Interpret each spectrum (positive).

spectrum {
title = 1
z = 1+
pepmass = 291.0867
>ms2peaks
[63.929:68]
[123.045:522] C7H7O2+
[139.039:999] C7H7O3+
[147.044:242] C9H7O2+
[161.060:66] C10H9O2+
[165.055:94] C9H9O3+
[179.071:51] C10H11O3+
[207.066:139] C11H11O4+ loss of C4H4O2
}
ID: Neutral formula C15H14O6 ([M+H]+); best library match epicatechin, SMILES Oc1cc(O)c2c(c1)OC(c1ccc(O)c(O)c1)C(O)C2. Alternative with the same formula: 3`,4,4`,5,7-Pentahydroxyflavan (Oc1cc(O)c2c(c1)OC(c1ccc(O)c(O)c1)CC2O). Observed at 1.3 min.

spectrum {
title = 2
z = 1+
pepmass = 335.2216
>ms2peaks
[81.070:224] C6H9+
[93.070:269] C7H9+
[95.086:257] C7H11+
[105.070:470] C8H9+
[107.086:409] C8H11+
[109.101:205] C8H13+
[119.086:435] C9H11+
[121.065:863]
[121.101:242]
[123.080:258] C8H11O+
[131.085:234] C10H11+
[133.101:358] C10H13+
[135.080:451] C9H11O+
[145.101:224] C11H13+
[147.080:228] C10H11O+
[147.117:999] C11H15+
[161.096:207] C11H13O+
[187.112:210] C13H15O+
[197.132:249]
[269.190:204] C19H25O+ loss of CH6O3
[299.200:208]
[335.220:233] precursor
}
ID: [M+H]+ of C20H30O4. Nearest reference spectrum 7-hydroxy-1,4a-dimethyl-9-oxo-7-propan-2-yl-2,3,4,4b,5,6,10,10a-octahydrophenanthrene-1-carboxylic acid, CC(C)C1(O)C=C2C(=O)CC3C(C)(C(=O)O)CCCC3(C)C2CC1; the fit is partial, so an isomer is as likely. Observed at 3.1 min.

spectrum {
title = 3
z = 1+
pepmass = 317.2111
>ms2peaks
[93.070:166] C7H9+
[95.086:246] C7H11+
[107.086:734] C8H11+
[109.101:166] C8H13+
[119.086:301] C9H11+
[121.101:415]
[123.081:214] C8H11O+
[133.101:190] C10H13+
[135.080:999] C9H11O+
[135.117:174]
[136.084:130]
[145.101:184] C11H13+
[147.117:177] C11H15+
[149.096:237] C10H13O+
[159.117:213] C12H15+
[161.096:122] C11H13O+
[163.112:176] C11H15O+
[173.132:145] C13H17+
[175.112:149] C12H15O+
[177.127:140]
[187.112:178]
[201.127:194]
}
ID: Tentative: 7-ethenyl-1,4a,7-trimethyl-6-oxo-2,3,4,8,8a,9,10,10a-octahydrophenanthrene-1-carboxylic acid (C20H28O3, [M+H]+), C=CC1(C)CC2CCC3C(C)(C(=O)O)CCCC3(C)C2=CC1=O, or a close isomer. Observed at 4.8 min.

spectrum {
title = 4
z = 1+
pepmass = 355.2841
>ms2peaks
[55.055:206]
[67.055:501]
[69.070:430]
[81.070:999] C6H9+
[83.086:366] C6H11+
[93.070:305] C7H9+
[95.086:914] C7H11+
[97.101:300] C7H13+
[107.086:320] C8H11+
[109.101:697] C8H13+
[119.086:316] C9H11+
[121.101:593]
[123.117:409] C9H15+
[133.101:246] C10H13+
[135.117:420]
[147.116:267] C11H15+
[149.133:280] C11H17+
[161.132:248] C12H17+
[175.148:224] C13H19+
[245.226:287] C18H29+
[308.899:435]
[309.258:229]
}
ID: Level 3: C21H38O4 | [M+H]+ | MG 18:2 or isomer. Observed at 5.6 min.

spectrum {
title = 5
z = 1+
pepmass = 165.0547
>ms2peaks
[119.049:338] C8H7O+ loss of CH2O2
[137.060:108]
[142.967:93]
[147.044:999] C9H7O2+ loss of H2O
[165.055:265] precursor
}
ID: Putatively p-coumaric acid (C9H8O3, [M+H]+): c1cc(C=CC(=O)O)ccc1O The spectrum does not separate it from 3-hydroxycinnamic acid (O=C(O)C=Cc1cccc(O)c1). Observed at 1.4 min.

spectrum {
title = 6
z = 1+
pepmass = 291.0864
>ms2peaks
[123.044:525] C7H7O2+
[139.039:999] C7H7O3+
[147.044:220] C9H7O2+
[161.060:78] C10H9O2+
[165.055:101] C9H9O3+
[179.070:57] C10H11O3+
[207.065:141] C11H11O4+ loss of C4H4O2
}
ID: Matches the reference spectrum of epicatechin. Formula C15H14O6, ion [M+H]+, structure Oc1cc(O)c2c(c1)OC(c1ccc(O)c(O)c1)C(O)C2. Could also be 3`,4,4`,5,7-Pentahydroxyflavan (Oc1cc(O)c2c(c1)OC(c1ccc(O)c(O)c1)CC2O). Observed at 1.4 min.

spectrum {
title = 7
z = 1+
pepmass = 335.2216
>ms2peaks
[81.070:207] C6H9+
[93.070:348] C7H9+
[95.086:216] C7H11+
[105.070:461] C8H9+
[107.086:442] C8H11+
[109.101:203] C8H13+
[119.086:516] C9H11+
[121.065:775] C8H9O+
[121.101:265]
[123.080:292] C8H11O+
[131.085:221] C10H11+
[133.101:371] C10H13+
[135.080:495] C9H11O+
[145.101:232] C11H13+
[147.080:238] C10H11O+
[147.117:999] C11H15+
[148.120:212]
[157.101:210] C12H13+
[187.111:216]
[197.132:251]
[199.148:191]
[335.222:190] precursor
}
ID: Level 3: C20H30O4 | [M+H]+ | 7-hydroxy-1,4a-dimethyl-9-oxo-7-propan-2-yl-2,3,4,4b,5,6,10,10a-octahydrophenanthrene-1-carboxylic acid or isomer | CC(C)C1(O)C=C2C(=O)CC3C(C)(C(=O)O)CCCC3(C)C2CC1. Observed at 3.1 min.

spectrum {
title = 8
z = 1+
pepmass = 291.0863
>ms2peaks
[114.092:107]
[123.044:560] C7H7O2+
[139.039:999] C7H7O3+
[147.044:211] C9H7O2+
[161.060:68] C10H9O2+
[165.054:112] C9H9O3+
[179.070:60] C10H11O3+
[207.065:132] C11H11O4+ loss of C4H4O2
}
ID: Level 2: epicatechin | C15H14O6 | [M+H]+ | Oc1cc(O)c2c(c1)OC(c1ccc(O)c(O)c1)C(O)C2 Alternative with the same formula: 3`,4,4`,5,7-Pentahydroxyflavan (Oc1cc(O)c2c(c1)OC(c1ccc(O)c(O)c1)CC2O). Observed at 1.8 min.

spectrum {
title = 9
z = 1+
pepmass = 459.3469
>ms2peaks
[81.070:384] C6H9+
[95.086:813] C7H11+
[105.070:414] C8H9+
[107.086:515] C8H11+
[109.101:604] C8H13+
[119.086:675] C9H11+
[121.101:647]
[123.117:345] C9H15+
[133.101:718] C10H13+
[135.117:779]
[147.117:779] C11H15+
[149.132:347] C11H17+
[159.117:323] C12H15+
[161.132:660] C12H17+
[163.148:485] C12H19+
[173.132:680] C13H17+
[175.148:447] C13H19+
[187.148:945] C14H19+
[189.164:522] C14H21+
[191.179:999] C14H23+
[203.179:514] C15H23+
[395.331:321] C28H43O+ loss of CH2O2 + H2O
}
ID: Level 2: Platanic acid | C29H46O4 | [M+H]+ | CC(=O)C1CCC2(C(=O)O)CCC3(C)C(CCC4C5(C)CCC(O)C(C)(C)C5CCC43C)C12. Observed at 5.1 min.

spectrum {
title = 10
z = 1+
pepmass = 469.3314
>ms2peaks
[69.070:398] C5H9+
[95.086:926] C7H11+
[105.070:429] C8H9+
[107.086:662] C8H11+
[109.101:607] C8H13+
[119.085:999] C9H11+
[121.101:637]
[133.101:626] C10H13+
[135.117:505]
[145.101:551] C11H13+
[147.117:492] C11H15+
[159.117:633] C12H15+
[161.133:437] C12H17+
[171.117:389] C13H15+
[173.133:495] C13H17+
[175.148:789] C13H19+
[187.148:748] C14H19+
[189.164:453] C14H21+
[199.148:411] C15H19+
[201.164:552]
[405.313:409]
[423.324:686]
}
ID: C30H44O4, [M+H]+: CC1(C)C(=O)CCC2(C)C1CCC1(C)C2C(=O)CC2=C3CC(C)(C(=O)O)CCC3(C)CCC21C or an isomer (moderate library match). Observed at 4.6 min.

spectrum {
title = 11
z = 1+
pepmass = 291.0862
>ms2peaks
[123.044:539] C7H7O2+
[139.039:999] C7H7O3+
[147.044:248] C9H7O2+
[161.060:69] C10H9O2+
[165.055:97] C9H9O3+
[179.070:68] C10H11O3+
[207.065:160] C11H11O4+ loss of C4H4O2
}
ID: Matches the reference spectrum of epicatechin. Formula C15H14O6, ion [M+H]+, structure Oc1cc(O)c2c(c1)OC(c1ccc(O)c(O)c1)C(O)C2. Alternative with the same formula: 3`,4,4`,5,7-Pentahydroxyflavan (Oc1cc(O)c2c(c1)OC(c1ccc(O)c(O)c1)CC2O). Observed at 1.2 min.

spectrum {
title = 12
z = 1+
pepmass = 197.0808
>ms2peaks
[123.080:64] C8H11O+ loss of C2H2O3
[137.060:50] C8H9O2+ loss of C2H4O2
[151.075:451] C9H11O2+ loss of CH2O2
[155.070:159] C8H11O3+ loss of C2H2O
[165.055:254]
[179.070:999] C10H11O3+ loss of H2O
[179.106:82]
[180.073:79]
[197.081:606] precursor
}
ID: Level 3: C10H12O4 | [M+H]+ | Xanthoxylin or isomer | CC(=O)c1c(O)cc(OC)cc1OC. Observed at 4.1 min.

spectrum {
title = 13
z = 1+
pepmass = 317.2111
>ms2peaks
[93.070:177] C7H9+
[95.086:224] C7H11+
[107.086:750] C8H11+
[109.101:172] C8H13+
[119.086:265] C9H11+
[121.101:449]
[123.080:219] C8H11O+
[131.086:120] C10H11+
[133.101:186] C10H13+
[135.080:999] C9H11O+
[135.117:147]
[137.096:121] C9H13O+
[145.101:168] C11H13+
[149.096:256] C10H13O+
[159.117:250] C12H15+
[163.112:223] C11H15O+
[173.132:153] C13H17+
[175.112:138] C12H15O+
[177.127:207]
[187.111:255]
[201.127:170]
[299.201:183]
}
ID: C20H28O3, [M+H]+: 7-ethenyl-1,4a,7-trimethyl-6-oxo-2,3,4,8,8a,9,10,10a-octahydrophenanthrene-1-carboxylic acid or an isomer (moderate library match). C=CC1(C)CC2CCC3C(C)(C(=O)O)CCCC3(C)C2=CC1=O. Observed at 4.8 min.

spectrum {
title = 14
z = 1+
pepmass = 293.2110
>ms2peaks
[55.055:364] C4H7+
[67.055:592] C5H7+
[69.070:403] C5H9+
[79.055:415] C6H7+
[81.070:999] C6H9+
[83.086:385] C6H11+
[91.055:269] C7H7+
[93.070:400] C7H9+
[95.086:516] C7H11+
[97.101:265] C7H13+
[105.070:418] C8H9+
[107.086:704] C8H11+
[109.065:285] C7H9O+
[109.101:343] C8H13+
[119.085:497] C9H11+
[121.101:455]
[131.085:278] C10H11+
[133.101:546] C10H13+
[145.101:315] C11H13+
[147.117:380] C11H15+
[149.096:416] C10H13O+
[275.200:628] C18H27O2+ loss of H2O
}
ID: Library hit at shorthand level: FA 18:2;O3 | C18H32O5 | [M+H-2H2O]+. Observed at 3.3 min.

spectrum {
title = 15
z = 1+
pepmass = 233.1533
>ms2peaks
[71.086:71]
[81.070:45] C6H9+
[109.101:79] C8H13+
[131.085:55] C10H11+
[137.059:81] C8H9O2+ loss of C7H12
[145.101:65] C11H13+ loss of C4H8O2
[151.075:201] C9H11O2+ loss of C6H10
[159.080:234] C11H11O+ loss of C4H10O
[163.075:77] C10H11O2+ loss of C5H10
[173.096:165] C12H13O+ loss of C3H8O
[177.091:999] C11H13O2+ loss of C4H8
[178.094:52]
[187.148:163] C14H19+ loss of CH2O2
[191.106:253] C12H15O2+ loss of C3H6
[215.142:67]
[233.153:327] precursor
}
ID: Formula C15H20O2, ion [M+H]+. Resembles 8a-methyl-3,5-dimethylidene-dodecahydronaphtho[2,3-b]furan-2-one (C=C1C(=O)OC2CC3(C)CCCC(=C)C3CC12) but not peak for peak; possibly an isomer. The isomer Atractylenolide II (C=C1CCCC2(C)CC3OC(=O)C(C)=C3CC12) fits about as well. Observed at 5.7 min.

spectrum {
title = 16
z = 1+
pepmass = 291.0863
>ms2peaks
[123.044:567] C7H7O2+
[139.039:999] C7H7O3+
[147.044:229] C9H7O2+
[161.060:78] C10H9O2+
[165.055:125] C9H9O3+
[179.070:57] C10H11O3+
[207.065:163] C11H11O4+ loss of C4H4O2
}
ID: Level 2: epicatechin | C15H14O6 | [M+H]+ | Oc1cc(O)c2c(c1)OC(c1ccc(O)c(O)c1)C(O)C2 Could also be 3`,4,4`,5,7-Pentahydroxyflavan (Oc1cc(O)c2c(c1)OC(c1ccc(O)c(O)c1)CC2O). Observed at 1.5 min.

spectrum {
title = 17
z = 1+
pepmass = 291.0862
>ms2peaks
[64.081:49]
[123.044:497] C7H7O2+
[139.039:999] C7H7O3+
[147.044:232] C9H7O2+
[161.059:62] C10H9O2+
[165.055:102] C9H9O3+
[179.070:49] C10H11O3+
[207.065:144] C11H11O4+ loss of C4H4O2
}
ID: [M+H]+ of epicatechin (C15H14O6); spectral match. Oc1cc(O)c2c(c1)OC(c1ccc(O)c(O)c1)C(O)C2 The isomer 3`,4,4`,5,7-Pentahydroxyflavan (Oc1cc(O)c2c(c1)OC(c1ccc(O)c(O)c1)CC2O) fits about as well. Observed at 1.6 min.

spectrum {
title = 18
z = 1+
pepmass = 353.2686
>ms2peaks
[67.055:648] C5H7+
[69.070:172] C5H9+
[79.055:170] C6H7+
[81.070:999] C6H9+
[93.070:525] C7H9+
[95.086:752] C7H11+
[103.075:165]
[107.086:357] C8H11+
[109.101:411] C8H13+
[119.086:160] C9H11+
[121.101:333]
[123.117:317] C9H15+
[131.086:182] C10H11+
[133.101:142] C10H13+
[135.117:404]
[145.101:230] C11H13+
[149.133:268] C11H17+
[159.116:161] C12H15+
[161.132:139] C12H17+
[173.132:175] C13H17+
[243.210:140] C18H27+
[261.221:389] C18H29O+ loss of C3H8O3
}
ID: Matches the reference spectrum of MG 18:3: C21H36O4, ion [M+H]+. Observed at 5.1 min.

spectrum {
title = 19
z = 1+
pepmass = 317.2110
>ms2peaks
[93.070:177] C7H9+
[95.086:240] C7H11+
[107.086:724] C8H11+
[109.101:172] C8H13+
[119.086:281] C9H11+
[121.101:418]
[123.080:220] C8H11O+
[133.101:178] C10H13+
[135.080:999] C9H11O+
[135.117:164]
[136.084:139]
[145.101:177] C11H13+
[149.096:220] C10H13O+
[159.117:227] C12H15+
[161.096:130] C11H13O+
[163.112:183] C11H15O+
[173.132:119] C13H17+
[175.112:144] C12H15O+
[177.127:159]
[187.112:193]
[201.127:149]
[299.200:140]
}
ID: Formula C20H28O3, ion [M+H]+. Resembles 7-ethenyl-1,4a,7-trimethyl-6-oxo-2,3,4,8,8a,9,10,10a-octahydrophenanthrene-1-carboxylic acid (C=CC1(C)CC2CCC3C(C)(C(=O)O)CCCC3(C)C2=CC1=O) but not peak for peak; possibly an isomer. Observed at 4.7 min.

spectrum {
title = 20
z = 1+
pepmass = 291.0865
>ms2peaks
[123.044:559] C7H7O2+
[139.039:999] C7H7O3+
[147.044:234] C9H7O2+
[161.060:58] C10H9O2+
[165.055:113] C9H9O3+
[179.070:61] C10H11O3+
[207.065:134] C11H11O4+ loss of C4H4O2
}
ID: Putatively epicatechin (C15H14O6, [M+H]+): Oc1cc(O)c2c(c1)OC(c1ccc(O)c(O)c1)C(O)C2 Alternative with the same formula: 3`,4,4`,5,7-Pentahydroxyflavan (Oc1cc(O)c2c(c1)OC(c1ccc(O)c(O)c1)CC2O). Observed at 1.4 min.

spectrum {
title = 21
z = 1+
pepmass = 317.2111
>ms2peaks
[64.054:175]
[69.070:333] C5H9+
[81.070:158] C6H9+
[83.049:162]
[95.086:207] C7H11+
[107.086:250] C8H11+
[109.101:169] C8H13+
[111.080:160]
[119.086:237] C9H11+
[121.101:311]
[135.080:999] C9H11O+
[145.101:260] C11H13+
[147.117:161] C11H15+
[151.111:165]
[153.091:233]
[159.117:215] C12H15+
[173.132:217] C13H17+
[187.111:187]
[189.127:176] C13H17O+
[201.127:304]
[215.143:163] C15H19O+
[299.201:174]
}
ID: C20H28O3, [M+H]+: 7-ethenyl-1,4a,7-trimethyl-6-oxo-2,3,4,8,8a,9,10,10a-octahydrophenanthrene-1-carboxylic acid or an isomer (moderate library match). C=CC1(C)CC2CCC3C(C)(C(=O)O)CCCC3(C)C2=CC1=O. Observed at 4.1 min.

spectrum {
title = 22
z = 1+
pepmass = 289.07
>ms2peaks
[64.014:133]
[107.049:254] C7H7O+
[123.044:586] C7H7O2+
[135.044:70] C8H7O2+
[139.039:195] C7H7O3+
[149.023:799] C8H5O3+
[150.027:44]
[151.039:50]
[153.018:320] C7H5O4+
[163.039:208] C9H7O3+
[167.034:43] C8H7O4+
[187.039:45]
[205.050:42]
[215.070:999] C13H11O3+ loss of C2H2O3
[216.074:62]
[229.050:41]
[243.065:605] C14H11O4+ loss of CH2O2
[271.060:344] C15H11O5+ loss of H2O
}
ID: Tentative: Dihydrokaempferol (C15H12O6, [M+H]+), O=C1c2c(O)cc(O)cc2OC(c2ccc(O)cc2)C1O, or a close isomer. Observed at 1.6 min.

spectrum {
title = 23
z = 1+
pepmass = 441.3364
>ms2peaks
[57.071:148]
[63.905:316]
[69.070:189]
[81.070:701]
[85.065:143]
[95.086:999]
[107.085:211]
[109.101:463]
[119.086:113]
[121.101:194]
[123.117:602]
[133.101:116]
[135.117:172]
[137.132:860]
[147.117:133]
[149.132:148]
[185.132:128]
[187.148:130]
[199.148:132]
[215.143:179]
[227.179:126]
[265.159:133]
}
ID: Unassigned. Observed at 5.3 min.

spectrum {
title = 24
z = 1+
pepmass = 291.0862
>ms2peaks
[123.044:551] C7H7O2+
[139.039:999] C7H7O3+
[147.044:245] C9H7O2+
[161.060:83] C10H9O2+
[165.055:106] C9H9O3+
[179.070:50] C10H11O3+
[207.065:155] C11H11O4+ loss of C4H4O2
}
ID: Neutral formula C15H14O6 ([M+H]+); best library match epicatechin, SMILES Oc1cc(O)c2c(c1)OC(c1ccc(O)c(O)c1)C(O)C2. The spectrum does not separate it from 3`,4,4`,5,7-Pentahydroxyflavan (Oc1cc(O)c2c(c1)OC(c1ccc(O)c(O)c1)CC2O). Observed at 1.1 min.

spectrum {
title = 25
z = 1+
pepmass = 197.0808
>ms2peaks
[90.948:48]
[118.925:77]
[133.065:40] C9H9O+ loss of CH2O2 + H2O
[151.039:552]
[151.075:473] C9H11O2+ loss of CH2O2
[155.070:169] C8H11O3+ loss of C2H2O
[169.050:81]
[174.985:95]
[179.070:999] C10H11O3+ loss of H2O
[179.106:46]
[180.074:68]
[197.081:550] precursor
}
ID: [M+H]+ of C10H12O4. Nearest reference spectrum Xanthoxylin, COc1cc(O)c(C(C)=O)c(OC)c1; the fit is partial, so an isomer is as likely. Observed at 3.8 min.

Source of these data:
Sample origin: Euphorbiaceae
MS platform: Q-Exactive Plus
Preparation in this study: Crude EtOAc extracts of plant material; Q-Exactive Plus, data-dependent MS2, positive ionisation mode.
Setting: New Caledonia
Material: plant crude extract
Method: Q-Exactive Plus, ddMS2, positive mode
Extract: ethyl acetate
Title: New Caledonian Euphorbiaceae part1
MassIVE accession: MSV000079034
